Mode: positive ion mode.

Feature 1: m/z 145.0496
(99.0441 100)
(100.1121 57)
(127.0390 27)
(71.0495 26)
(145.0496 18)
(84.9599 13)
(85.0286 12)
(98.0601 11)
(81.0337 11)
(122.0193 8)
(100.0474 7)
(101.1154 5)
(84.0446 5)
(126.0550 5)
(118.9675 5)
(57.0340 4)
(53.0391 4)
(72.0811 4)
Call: Ion formula C6H9O4+; adduct and structure open. (p = 1.00). Observed at 0.1 min.
Assigned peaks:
145.0496 = precursor
127.0390 = C6H7O3+ (H2O lost)
99.0441 = C5H7O2+ (CH2O2 lost)
85.0286 = C4H5O2+ (C2H4O2 lost)
81.0337 = C5H5O+ (CH2O2 + H2O lost)
71.0495 = C4H7O+ (C2H2O3 lost)
57.0340 = C3H5O+ (C3H4O3 lost)

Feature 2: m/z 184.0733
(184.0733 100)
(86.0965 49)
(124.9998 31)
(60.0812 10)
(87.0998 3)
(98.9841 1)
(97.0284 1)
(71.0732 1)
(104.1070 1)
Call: Putatively Phosphocholine (C5H15NO4P, [M]+): C[N+](C)(C)CCOP(=O)(O)O No standard was run, so an isomer is possible. Belongs to Organic nitrogen compounds > Organonitrogen compounds. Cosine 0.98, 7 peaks. Observed at 0.3 min.
Assigned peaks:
184.0733 = precursor
124.9998 = C2H6O4P+ (C3H9N lost)
104.1070 = C5H14NO+ choline
98.9841 = H4O4P+ (C5H11N lost)
86.0965 = C5H12N+ (H3PO4 lost)
60.0812 = C3H10N+ protonated trimethylamine

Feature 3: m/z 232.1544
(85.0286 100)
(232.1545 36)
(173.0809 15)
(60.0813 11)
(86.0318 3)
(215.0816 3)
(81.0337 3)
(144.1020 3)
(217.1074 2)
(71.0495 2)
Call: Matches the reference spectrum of CAR 4:0: C11H21NO4, ion [M+H]+. The spectrum gives chain length, not branching or attachment site. (acylcarnitine). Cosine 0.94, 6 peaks. Observed at 0.4 min.
Assigned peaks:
232.1545 = precursor
173.0809 = C8H13O4+ (C3H9N lost)
144.1020 = C7H14NO2+ (C4H8O2 lost)
85.0286 = C4H5O2+
71.0495 = C4H7O+
60.0813 = C3H10N+

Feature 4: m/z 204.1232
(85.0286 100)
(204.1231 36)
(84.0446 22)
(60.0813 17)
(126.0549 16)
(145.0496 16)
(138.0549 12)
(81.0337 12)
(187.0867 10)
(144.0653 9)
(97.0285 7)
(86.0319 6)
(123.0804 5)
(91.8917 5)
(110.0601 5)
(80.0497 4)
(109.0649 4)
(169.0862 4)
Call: Ion formula C9H18NO4+; adduct and structure open. (p = 1.00). Observed at 0.4 min.
Assigned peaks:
204.1231 = precursor
145.0496 = C6H9O4+ (C3H9N lost)
144.0653 = C6H10NO3+ (C3H8O lost)
138.0549 = C7H8NO2+ (C2H10O2 lost)
126.0549 = C6H8NO2+ (C3H10O2 lost)
123.0804 = C8H11O+ (CH7NO3 lost)
110.0601 = C6H8NO+ (C3H10O3 lost)
109.0649 = C7H9O+ (C2H9NO3 lost)
97.0285 = C5H5O2+
85.0286 = C4H5O2+
84.0446 = C4H6NO+
81.0337 = C5H5O+
80.0497 = C5H6N+
60.0813 = C3H10N+

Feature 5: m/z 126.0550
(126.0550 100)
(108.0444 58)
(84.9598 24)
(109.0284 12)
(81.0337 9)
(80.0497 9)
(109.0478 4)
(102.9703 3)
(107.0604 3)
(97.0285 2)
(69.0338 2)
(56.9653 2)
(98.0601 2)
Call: Likely formula C6H7NO2 ([M+H]+, ion C6H8NO2+). Class: Phenols. (p = 0.96). Observed at 0.5 min.
Structure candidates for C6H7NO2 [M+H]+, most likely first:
6% 4-aminobenzene-1,3-diol, Nc1ccc(O)cc1O
6% 4-Aminocatechol, Nc1ccc(O)c(O)c1
6% 3-aminobenzene-1,2-diol, Nc1cccc(O)c1O
5% 2-aminobenzene-1,3-diol, Nc1c(O)cccc1O
4% aminohydroquinone, Nc1cc(O)ccc1O
73% something else
Assigned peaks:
126.0550 = precursor
109.0284 = C6H5O2+ (NH3 lost)
108.0444 = C6H6NO+ (H2O lost)
97.0285 = C5H5O2+ (CH3N lost)
81.0337 = C5H5O+ (CH3NO lost)
80.0497 = C5H6N+ (CH2O2 lost)

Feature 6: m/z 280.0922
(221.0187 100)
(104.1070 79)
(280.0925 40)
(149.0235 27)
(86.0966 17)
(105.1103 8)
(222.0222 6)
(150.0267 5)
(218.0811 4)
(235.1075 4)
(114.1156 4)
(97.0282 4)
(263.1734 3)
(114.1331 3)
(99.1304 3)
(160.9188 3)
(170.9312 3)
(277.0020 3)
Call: C8H20NO6P, seen as [M+Na]+; assigned to Glycero-3-phosphocholine, C[N+](C)(C)CCOP(=O)([O-])OCC(O)CO. Class: Glycerophospholipids. (p = 0.94). Observed at 0.6 min.
Structure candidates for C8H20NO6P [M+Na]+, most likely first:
94% Glycero-3-phosphocholine, C[N+](C)(C)CCOP(=O)([O-])OCC(O)CO
6% something else
Assigned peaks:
280.0925 = precursor
221.0187 = C5H11NaO6P+ from *CCOP(=O)([O-])OCC(O)CO
104.1070 = C5H14NO+ choline
86.0966 = C5H12N+

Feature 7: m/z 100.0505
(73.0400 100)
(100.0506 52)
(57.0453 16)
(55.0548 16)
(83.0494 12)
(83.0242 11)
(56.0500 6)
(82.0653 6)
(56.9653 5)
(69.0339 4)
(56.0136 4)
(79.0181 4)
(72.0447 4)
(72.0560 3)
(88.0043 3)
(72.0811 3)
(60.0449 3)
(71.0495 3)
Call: Likely formula C3H5N3O ([M+H]+, ion C3H6N3O+). (p = 0.98). Observed at 0.6 min.
Structure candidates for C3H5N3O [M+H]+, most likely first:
13% cyanomethylurea, N#CCNC(N)=O
7% 5-amino-1H-imidazol-4-ol, Nc1[nH]cnc1O
6% N=C1OC(=N)C1N (in silico)
5% 4-amino-1,3-dihydroimidazol-2-one, Nc1c[nH]c(=O)[nH]1
5% 2,5-dihydro-1H-1,3,5-triazin-6-one, O=C1NC=NCN1
64% something else
Assigned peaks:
100.0506 = precursor
83.0242 = C3H3N2O+ (NH3 lost)
73.0400 = C2H5N2O+ (HCN lost)
57.0453 = C2H5N2+ (HNCO lost)
56.0136 = C2H2NO+ (CH4N2 lost)

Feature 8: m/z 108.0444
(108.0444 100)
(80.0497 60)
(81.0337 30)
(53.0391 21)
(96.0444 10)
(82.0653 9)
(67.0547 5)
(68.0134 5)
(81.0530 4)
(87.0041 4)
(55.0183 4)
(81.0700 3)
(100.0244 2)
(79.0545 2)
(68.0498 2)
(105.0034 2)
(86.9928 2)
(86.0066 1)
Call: Ion formula C6H6NO+; adduct and structure open. (p = 0.99). Observed at 0.6 min.
Structure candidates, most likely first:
18% 3-amino-4-hydroxycyclohexa-2,5-dien-1-one, NC1=CC(=O)C=CC1O as [M+H-H2O]+
5% Pyridine-3-carbaldehyde, O=Cc1cccnc1 as [M+H]+
77% something else
Assigned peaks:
108.0444 = precursor
81.0337 = C5H5O+ (HCN lost)
80.0497 = C5H6N+ (CO lost)
68.0134 = C3H2NO+ (C3H4 lost)
55.0183 = C3H3O+ (C3H3N lost)
53.0391 = C4H5+ (C2HNO lost)

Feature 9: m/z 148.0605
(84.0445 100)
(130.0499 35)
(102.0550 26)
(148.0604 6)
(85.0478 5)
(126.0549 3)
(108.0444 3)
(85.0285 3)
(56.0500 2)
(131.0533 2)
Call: [M+H]+ of glutamic acid (C5H9NO4); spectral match. NC(CCC(=O)O)C(=O)O Isomers are not excluded. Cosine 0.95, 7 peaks. Observed at 0.6 min.
Assigned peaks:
148.0604 = precursor
130.0499 = C5H8NO3+ (H2O lost)
102.0550 = C4H8NO2+ (CH2O2 lost)
85.0285 = C4H5O2+ (CH5NO2 lost)
84.0445 = C4H6NO+ (CH2O2 + H2O lost)
56.0500 = C3H6N+ (C2H4O4 lost)

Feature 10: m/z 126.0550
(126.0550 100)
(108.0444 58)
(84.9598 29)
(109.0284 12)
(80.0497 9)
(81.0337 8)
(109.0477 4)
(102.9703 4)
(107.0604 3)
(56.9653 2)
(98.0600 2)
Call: Likely formula C6H7NO2 ([M+H]+, ion C6H8NO2+). Class: Phenols. (p = 0.96). Observed at 0.7 min.
Structure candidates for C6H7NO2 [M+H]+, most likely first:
6% 4-aminobenzene-1,3-diol, Nc1ccc(O)cc1O
6% 4-Aminocatechol, Nc1ccc(O)c(O)c1
6% 3-aminobenzene-1,2-diol, Nc1cccc(O)c1O
5% 2-aminobenzene-1,3-diol, Nc1c(O)cccc1O
4% aminohydroquinone, Nc1cc(O)ccc1O
73% something else
Assigned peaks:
126.0550 = precursor
109.0284 = C6H5O2+ (NH3 lost)
108.0444 = C6H6NO+ (H2O lost)
81.0337 = C5H5O+ (CH3NO lost)
80.0497 = C5H6N+ (CH2O2 lost)

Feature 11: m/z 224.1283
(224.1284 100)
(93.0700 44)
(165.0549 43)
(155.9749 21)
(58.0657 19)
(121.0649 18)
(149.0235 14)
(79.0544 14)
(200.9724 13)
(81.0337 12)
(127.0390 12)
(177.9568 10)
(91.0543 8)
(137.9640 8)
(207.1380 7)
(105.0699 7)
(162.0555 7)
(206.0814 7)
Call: Ion formula C12H18NO3+; adduct and structure open. (p = 1.00). Observed at 0.8 min.
Assigned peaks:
224.1284 = precursor
165.0549 = C9H9O3+ (C3H9N lost)
162.0555 = C9H8NO2+ (C3H10O lost)
127.0390 = C6H7O3+ (C6H11N lost)
121.0649 = C8H9O+
105.0699 = C8H9+
93.0700 = C7H9+
91.0543 = C7H7+
81.0337 = C5H5O+
79.0544 = C6H7+
58.0657 = C3H8N+

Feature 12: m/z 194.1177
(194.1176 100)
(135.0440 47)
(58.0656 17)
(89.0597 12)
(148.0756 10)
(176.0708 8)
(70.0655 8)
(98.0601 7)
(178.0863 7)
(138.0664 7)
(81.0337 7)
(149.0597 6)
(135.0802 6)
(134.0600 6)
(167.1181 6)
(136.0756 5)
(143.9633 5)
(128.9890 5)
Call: Ion formula C11H16NO2+; adduct and structure open. (p = 0.99). Observed at 0.8 min.
Structure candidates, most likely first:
21% (3-carboxyphenyl)methyl-trimethylazanium, C[N+](C)(C)Cc1cccc(C(=O)O)c1 as [M]+
15% (4-carboxyphenyl)methyl-trimethylazanium, C[N+](C)(C)Cc1ccc(C(=O)O)cc1 as [M]+
8% 1,3-Benzodioxolylbutanamine, CCC(N)Cc1ccc2c(c1)OCO2 as [M+H]+
3% C[N+](C)(C)Cc1ccc2c(c1)OCO2 as [M]+ (in silico)
53% something else
Assigned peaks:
194.1176 = precursor
178.0863 = C10H12NO2+ (CH4 lost)
149.0597 = C9H9O2+ (C2H7N lost)
148.0756 = C9H10NO+ (C2H6O lost)
136.0756 = C8H10NO+ (C3H6O lost)
135.0802 = C9H11O+ (C2H5NO lost)
135.0440 = C8H7O2+ (C3H9N lost)
134.0600 = C8H8NO+ (C3H8O lost)
98.0601 = C5H8NO+ (C6H8O lost)
81.0337 = C5H5O+
70.0655 = C4H8N+
58.0656 = C3H8N+

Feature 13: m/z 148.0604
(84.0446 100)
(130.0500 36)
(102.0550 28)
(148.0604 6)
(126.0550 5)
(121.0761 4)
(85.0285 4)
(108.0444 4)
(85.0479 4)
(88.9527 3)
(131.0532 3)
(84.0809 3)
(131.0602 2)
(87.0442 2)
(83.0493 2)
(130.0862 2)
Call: Neutral formula C5H9NO4 ([M+H]+); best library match glutamic acid, SMILES NC(CCC(=O)O)C(=O)O. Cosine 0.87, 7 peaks. Observed at 0.8 min.
Assigned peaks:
148.0604 = precursor
130.0500 = C5H8NO3+ (H2O lost)
102.0550 = C4H8NO2+ (CH2O2 lost)
85.0285 = C4H5O2+ (CH5NO2 lost)
84.0446 = C4H6NO+ (CH2O2 + H2O lost)

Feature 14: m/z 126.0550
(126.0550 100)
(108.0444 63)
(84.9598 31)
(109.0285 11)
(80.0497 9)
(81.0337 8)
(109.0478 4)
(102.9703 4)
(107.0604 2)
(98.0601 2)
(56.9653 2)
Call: Likely formula C6H7NO2 ([M+H]+, ion C6H8NO2+). Class: Phenols. (p = 0.96). Observed at 0.8 min.
Structure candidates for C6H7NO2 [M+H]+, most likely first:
6% 4-aminobenzene-1,3-diol, Nc1ccc(O)cc1O
6% 4-Aminocatechol, Nc1ccc(O)c(O)c1
6% 3-aminobenzene-1,2-diol, Nc1cccc(O)c1O
5% 2-aminobenzene-1,3-diol, Nc1c(O)cccc1O
4% aminohydroquinone, Nc1cc(O)ccc1O
73% something else
Assigned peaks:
126.0550 = precursor
109.0285 = C6H5O2+ (NH3 lost)
108.0444 = C6H6NO+ (H2O lost)
81.0337 = C5H5O+ (CH3NO lost)
80.0497 = C5H6N+ (CH2O2 lost)

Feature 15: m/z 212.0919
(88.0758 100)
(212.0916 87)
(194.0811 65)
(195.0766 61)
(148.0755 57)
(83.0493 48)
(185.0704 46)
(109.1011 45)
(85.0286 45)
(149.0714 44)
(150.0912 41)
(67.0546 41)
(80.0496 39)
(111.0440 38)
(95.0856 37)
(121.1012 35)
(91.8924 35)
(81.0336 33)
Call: Ion formula C10H14NO4+; adduct and structure open. (p = 0.99). Observed at 0.9 min.
Structure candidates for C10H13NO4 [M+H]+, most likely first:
6% 2-[2-formyl-5-(hydroxymethyl)pyrrol-1-yl]butanoic acid, CCC(C(=O)O)n1c(C=O)ccc1CO
4% 2-(3-pyrrol-1-ylpropyl)propanedioic acid, O=C(O)C(CCCn1cccc1)C(=O)O
90% something else
Assigned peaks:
212.0916 = precursor
194.0811 = C10H12NO3+ (H2O lost)
150.0912 = C9H12NO+ (CH2O3 lost)
148.0755 = C9H10NO+ (CH2O2 + H2O lost)
121.1012 = C9H13+ (CHNO4 lost)
111.0440 = C6H7O2+
109.1011 = C8H13+
95.0856 = C7H11+
88.0758 = C4H10NO+
85.0286 = C4H5O2+
83.0493 = C5H7O+
81.0336 = C5H5O+
80.0496 = C5H6N+
67.0546 = C5H7+

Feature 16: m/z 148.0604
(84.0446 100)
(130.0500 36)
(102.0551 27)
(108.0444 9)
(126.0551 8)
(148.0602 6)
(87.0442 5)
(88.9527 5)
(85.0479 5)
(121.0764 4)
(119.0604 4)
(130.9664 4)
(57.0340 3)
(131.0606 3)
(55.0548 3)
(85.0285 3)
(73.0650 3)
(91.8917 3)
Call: C5H9NO4, seen as [M+H]+; assigned to glutamic acid, NC(CCC(=O)O)C(=O)O. Class: Carboxylic acids and derivatives. (p = 0.90). Observed at 1.0 min.
Structure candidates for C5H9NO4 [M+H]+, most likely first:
90% glutamic acid, NC(CCC(=O)O)C(=O)O
10% something else
Assigned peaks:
148.0602 = precursor
130.0500 = C5H8NO3+ (H2O lost)
102.0551 = C4H8NO2+ (CH2O2 lost)
87.0442 = C4H7O2+ (CH3NO2 lost)
84.0446 = C4H6NO+ (CH2O2 + H2O lost)

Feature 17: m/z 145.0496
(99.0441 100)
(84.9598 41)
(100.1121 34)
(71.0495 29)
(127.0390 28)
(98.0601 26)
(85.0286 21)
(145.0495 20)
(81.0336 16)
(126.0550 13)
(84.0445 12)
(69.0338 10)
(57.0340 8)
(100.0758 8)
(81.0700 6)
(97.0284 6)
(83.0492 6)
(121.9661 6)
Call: Ion formula C6H9O4+; adduct and structure open. (p = 1.00). Observed at 1.0 min.
Assigned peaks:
145.0495 = precursor
127.0390 = C6H7O3+ (H2O lost)
99.0441 = C5H7O2+ (CH2O2 lost)
97.0284 = C5H5O2+ (CH4O2 lost)
85.0286 = C4H5O2+ (C2H4O2 lost)
83.0492 = C5H7O+ (CH2O3 lost)
81.0336 = C5H5O+ (CH2O2 + H2O lost)
71.0495 = C4H7O+ (C2H2O3 lost)
69.0338 = C4H5O+ (C2H4O3 lost)
57.0340 = C3H5O+ (C3H4O3 lost)

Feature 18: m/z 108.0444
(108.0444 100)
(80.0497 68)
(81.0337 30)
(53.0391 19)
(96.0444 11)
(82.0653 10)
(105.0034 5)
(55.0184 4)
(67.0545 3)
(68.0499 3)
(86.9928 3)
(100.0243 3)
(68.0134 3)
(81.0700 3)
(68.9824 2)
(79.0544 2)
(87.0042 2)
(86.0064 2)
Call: Ion formula C6H6NO+; adduct and structure open. (p = 0.99). Observed at 1.0 min.
Structure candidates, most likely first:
18% 3-amino-4-hydroxycyclohexa-2,5-dien-1-one, NC1=CC(=O)C=CC1O as [M+H-H2O]+
5% Pyridine-3-carbaldehyde, O=Cc1cccnc1 as [M+H]+
77% something else
Assigned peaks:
108.0444 = precursor
81.0337 = C5H5O+ (HCN lost)
80.0497 = C5H6N+ (CO lost)
68.0134 = C3H2NO+ (C3H4 lost)
55.0184 = C3H3O+ (C3H3N lost)
53.0391 = C4H5+ (C2HNO lost)

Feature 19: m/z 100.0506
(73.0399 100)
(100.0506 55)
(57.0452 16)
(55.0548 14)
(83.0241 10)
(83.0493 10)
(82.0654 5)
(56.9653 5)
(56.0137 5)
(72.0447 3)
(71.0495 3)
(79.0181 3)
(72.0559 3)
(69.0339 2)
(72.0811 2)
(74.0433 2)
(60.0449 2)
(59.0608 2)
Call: Likely formula C3H5N3O ([M+H]+, ion C3H6N3O+). (p = 0.98). Observed at 1.1 min.
Structure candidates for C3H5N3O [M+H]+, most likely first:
13% cyanomethylurea, N#CCNC(N)=O
7% 5-amino-1H-imidazol-4-ol, Nc1[nH]cnc1O
6% N=C1OC(=N)C1N (in silico)
5% 4-amino-1,3-dihydroimidazol-2-one, Nc1c[nH]c(=O)[nH]1
5% 2,5-dihydro-1H-1,3,5-triazin-6-one, O=C1NC=NCN1
64% something else
Assigned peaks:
100.0506 = precursor
83.0241 = C3H3N2O+ (NH3 lost)
73.0399 = C2H5N2O+ (HCN lost)
57.0452 = C2H5N2+ (HNCO lost)
56.0137 = C2H2NO+ (CH4N2 lost)

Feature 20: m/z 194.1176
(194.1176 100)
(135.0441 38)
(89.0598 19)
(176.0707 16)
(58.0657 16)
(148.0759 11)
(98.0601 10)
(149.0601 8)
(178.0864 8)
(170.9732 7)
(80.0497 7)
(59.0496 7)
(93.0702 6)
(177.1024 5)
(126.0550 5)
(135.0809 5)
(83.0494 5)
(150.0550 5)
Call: Ion formula C11H16NO2+; adduct and structure open. (p = 0.99). Observed at 1.1 min.
Structure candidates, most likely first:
21% (3-carboxyphenyl)methyl-trimethylazanium, C[N+](C)(C)Cc1cccc(C(=O)O)c1 as [M]+
15% (4-carboxyphenyl)methyl-trimethylazanium, C[N+](C)(C)Cc1ccc(C(=O)O)cc1 as [M]+
8% 1,3-Benzodioxolylbutanamine, CCC(N)Cc1ccc2c(c1)OCO2 as [M+H]+
3% C[N+](C)(C)Cc1ccc2c(c1)OCO2 as [M]+ (in silico)
53% something else
Assigned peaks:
194.1176 = precursor
178.0864 = C10H12NO2+ (CH4 lost)
150.0550 = C8H8NO2+ (C3H8 lost)
149.0601 = C9H9O2+ (C2H7N lost)
148.0759 = C9H10NO+ (C2H6O lost)
135.0809 = C9H11O+ (C2H5NO lost)
135.0441 = C8H7O2+ (C3H9N lost)
126.0550 = C6H8NO2+ (C5H8 lost)
98.0601 = C5H8NO+ (C6H8O lost)
93.0702 = C7H9+
83.0494 = C5H7O+
80.0497 = C5H6N+
59.0496 = C3H7O+
58.0657 = C3H8N+

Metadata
Species: Homo sapiens
Acquired on: Q Exactive
Study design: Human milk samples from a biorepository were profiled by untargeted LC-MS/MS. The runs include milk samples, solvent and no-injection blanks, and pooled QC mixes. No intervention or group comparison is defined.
Sample: material: human milk
Tags: Human milk, Breastmilk
Accession: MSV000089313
